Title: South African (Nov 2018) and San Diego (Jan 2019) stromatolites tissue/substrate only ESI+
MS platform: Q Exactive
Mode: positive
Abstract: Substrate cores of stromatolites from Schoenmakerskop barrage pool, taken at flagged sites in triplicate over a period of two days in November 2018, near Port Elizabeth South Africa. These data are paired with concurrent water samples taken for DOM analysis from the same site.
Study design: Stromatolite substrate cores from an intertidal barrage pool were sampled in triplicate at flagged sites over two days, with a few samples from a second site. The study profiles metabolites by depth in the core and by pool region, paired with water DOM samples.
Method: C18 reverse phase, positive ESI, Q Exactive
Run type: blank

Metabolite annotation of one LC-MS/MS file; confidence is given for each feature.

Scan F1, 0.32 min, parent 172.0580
97.0260|329 C3H6NaO2+ (loss of C2H5NO2)
98.0212|108 C2H5NNaO2+ (loss of C3H6O2)
110.0578|26 C4H9NNaO+ (loss of CH2O3)
126.0523|10
154.0474|80 C5H9NNaO3+ (loss of H2O)
172.0579|999 C5H11NNaO4+ precursor
Call: The ion is C5H11NNaO4+.

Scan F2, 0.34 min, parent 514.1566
120.0031|267
172.0579|174 C5H9F3NO2+
194.0398|999
234.0192|118
291.0411|63
345.0840|85
365.0893|280
Call: Ion C19H28F3N3O8P+; neutral C19H27F3N3O8P, RDBE 7; structure open.

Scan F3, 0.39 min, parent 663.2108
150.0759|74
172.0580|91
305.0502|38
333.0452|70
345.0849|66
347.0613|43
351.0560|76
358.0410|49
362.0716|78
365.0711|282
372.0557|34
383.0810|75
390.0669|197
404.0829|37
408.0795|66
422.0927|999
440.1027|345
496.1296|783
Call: No annotation.
